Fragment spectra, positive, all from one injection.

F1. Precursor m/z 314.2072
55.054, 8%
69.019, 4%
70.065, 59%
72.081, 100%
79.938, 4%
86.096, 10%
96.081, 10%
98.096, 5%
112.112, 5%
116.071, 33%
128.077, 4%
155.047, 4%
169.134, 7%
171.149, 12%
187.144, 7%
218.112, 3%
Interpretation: Likely formula C15H27N3O4 ([M+H]+, ion C15H28N3O4+). Retention time: 287 s. Energy setting: 50.
Annotated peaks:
  187.144 C9H19N2O2+
  171.149 C9H19N2O+
  169.134 C9H17N2O+
  116.071 C5H10NO2+
  112.112 C7H14N+
  98.096 C6H12N+
  96.081 C6H10N+
  86.096 C5H12N+
  72.081 C4H10N+
  70.065 C4H8N+
  55.054 C4H7+
Structure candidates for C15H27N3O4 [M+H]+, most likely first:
  45% Val-Val-Pro, CC(C)C(N)C(=O)NC(C(=O)N1CCCC1C(=O)O)C(C)C
  55% other

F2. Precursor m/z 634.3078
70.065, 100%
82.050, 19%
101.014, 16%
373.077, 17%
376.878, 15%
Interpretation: No annotation. Retention time: 288 s. Energy setting: 50.

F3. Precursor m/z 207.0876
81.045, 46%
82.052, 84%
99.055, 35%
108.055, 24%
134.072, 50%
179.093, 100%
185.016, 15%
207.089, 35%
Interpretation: The ion is C9H11N4O2+. Retention time: 287 s. Energy setting: 50.
Annotated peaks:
  207.089 C9H11N4O2+ (precursor)
  179.093 C8H11N4O+ (CO lost)
  134.072 C7H8N3+ (C2H3NO2 lost)
  108.055 C5H6N3+ (C4H5NO2 lost)
  99.055 C4H7N2O+
  81.045 C4H5N2+
Structure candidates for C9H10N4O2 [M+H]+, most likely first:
  11% C=C1NC(=O)C(Cc2cnc[nH]2)NC1=O (in silico)
  89% other

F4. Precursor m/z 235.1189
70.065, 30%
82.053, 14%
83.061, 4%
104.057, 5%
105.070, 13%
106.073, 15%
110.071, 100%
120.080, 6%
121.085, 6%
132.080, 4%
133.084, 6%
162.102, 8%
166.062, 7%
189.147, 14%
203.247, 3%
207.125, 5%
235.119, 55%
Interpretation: The ion is C11H15N4O2+. Retention time: 287 s. Energy setting: 50.
Annotated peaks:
  235.119 C11H15N4O2+ (precursor)
  166.062 C7H8N3O2+ (C4H7N lost)
  162.102 C9H12N3+ (C2H3NO2 lost)
  120.080 C8H10N+
  110.071 C5H8N3+
  105.070 C8H9+
  83.061 C4H7N2+
  70.065 C4H8N+

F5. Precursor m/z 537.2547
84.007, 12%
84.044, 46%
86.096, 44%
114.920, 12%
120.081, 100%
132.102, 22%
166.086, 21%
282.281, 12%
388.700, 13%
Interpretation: Likely formula C25H36N4O9 ([M+H]+, ion C25H37N4O9+). Likely class: Polypeptides. Retention time: 288 s. Energy setting: 50.
Annotated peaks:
  166.086 C9H12NO2+
  132.102 C6H14NO2+
  120.081 C8H10N+
  86.096 C5H12N+
  84.044 C4H6NO+
Structure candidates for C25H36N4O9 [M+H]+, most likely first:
  17% CCC(C)C(NC(=O)C(CCC(=O)O)NC(=O)C(CCC(=O)O)NC(=O)C(N)Cc1ccccc1)C(=O)O
  83% other

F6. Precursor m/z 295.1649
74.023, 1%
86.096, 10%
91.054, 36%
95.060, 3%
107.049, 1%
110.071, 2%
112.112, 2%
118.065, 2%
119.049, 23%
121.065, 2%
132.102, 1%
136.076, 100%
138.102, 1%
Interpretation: [M+H]+ of C15H22N2O4: H-Tyr-Leu-OH, CC(C)CC(NC(=O)C(N)Cc1ccc(O)cc1)C(=O)O, or an isomer much like it. Retention time: 289 s. Energy setting: 50.
Annotated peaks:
  136.076 C8H10NO+
  119.049 C8H7O+
  91.054 C7H7+
  86.096 C5H12N+
Structure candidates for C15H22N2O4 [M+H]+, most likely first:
  40% H-Tyr-Leu-OH, CC(C)CC(NC(=O)C(N)Cc1ccc(O)cc1)C(=O)O
  9% H-Tyr-Ile-OH, CCC(C)C(NC(=O)C(N)Cc1ccc(O)cc1)C(=O)O
  51% other

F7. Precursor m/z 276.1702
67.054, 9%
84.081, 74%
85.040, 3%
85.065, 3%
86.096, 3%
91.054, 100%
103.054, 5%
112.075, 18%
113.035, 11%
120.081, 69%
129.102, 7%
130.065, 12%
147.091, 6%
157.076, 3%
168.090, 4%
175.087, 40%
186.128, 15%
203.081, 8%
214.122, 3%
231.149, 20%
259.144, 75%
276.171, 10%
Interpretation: Likely formula C15H21N3O2 ([M+H]+, ion C15H22N3O2+). Retention time: 289 s. Energy setting: 50.
Annotated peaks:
  276.171 C15H22N3O2+ (precursor)
  259.144 C15H19N2O2+ (NH3 lost)
  231.149 C14H19N2O+ (CH3NO lost)
  203.081 C11H11N2O2+ (C4H11N lost)
  186.128 C13H16N+ (C2H6N2O2 lost)
  175.087 C10H11N2O+
  147.091 C9H11N2+
  130.065 C9H8N+
  129.102 C6H13N2O+
  120.081 C8H10N+
  113.035 C4H5N2O2+
  112.075 C6H10NO+
  103.054 C8H7+
  91.054 C7H7+
  84.081 C5H10N+
  67.054 C5H7+
Structure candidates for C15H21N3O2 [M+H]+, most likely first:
  17% 3-(4-aminobutyl)-6-benzylpiperazine-2,5-dione, NCCCCC1NC(=O)C(Cc2ccccc2)NC1=O
  5% CC(C)(N)CC1NC(=O)C(Cc2ccccc2)NC1=O (in silico)
  78% other

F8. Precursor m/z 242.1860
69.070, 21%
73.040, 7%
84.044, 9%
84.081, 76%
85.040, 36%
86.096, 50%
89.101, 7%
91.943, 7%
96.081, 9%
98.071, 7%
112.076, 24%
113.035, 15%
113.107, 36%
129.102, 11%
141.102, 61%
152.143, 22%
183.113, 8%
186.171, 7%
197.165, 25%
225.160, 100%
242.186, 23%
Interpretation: Likely formula C12H23N3O2 ([M+H]+, ion C12H24N3O2+). Retention time: 288 s. Energy setting: 50.
Annotated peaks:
  242.186 C12H24N3O2+ (precursor)
  225.160 C12H21N2O2+ (NH3 lost)
  197.165 C11H21N2O+ (CH3NO lost)
  183.113 C9H15N2O2+ (C3H9N lost)
  152.143 C10H18N+ (C2H6N2O2 lost)
  141.102 C7H13N2O+
  129.102 C6H13N2O+
  113.107 C6H13N2+
  113.035 C4H5N2O2+
  112.076 C6H10NO+
  98.071 C4H8N3+
  96.081 C6H10N+
  86.096 C5H12N+
  85.040 C3H5N2O+
  84.081 C5H10N+
  84.044 C4H6NO+
  73.040 C2H5N2O+
  69.070 C5H9+
Structure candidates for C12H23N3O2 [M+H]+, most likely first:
  34% 3-(4-aminobutyl)-6-(2-methylpropyl)piperazine-2,5-dione, CC(C)CC1NC(=O)C(CCCCN)NC1=O
  12% 3-(4-aminobutyl)-6-[(2S)-butan-2-yl]piperazine-2,5-dione, CCC(C)C1NC(=O)C(CCCCN)NC1=O (in silico)
  54% other

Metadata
Organism: Escherichia coli
Mass spectrometer: Thermo Orbitrap Exploris 240
Strain: clinical isolate
Dose: 4x MIC
Time: 4 h
Material: culture supernatant
Study: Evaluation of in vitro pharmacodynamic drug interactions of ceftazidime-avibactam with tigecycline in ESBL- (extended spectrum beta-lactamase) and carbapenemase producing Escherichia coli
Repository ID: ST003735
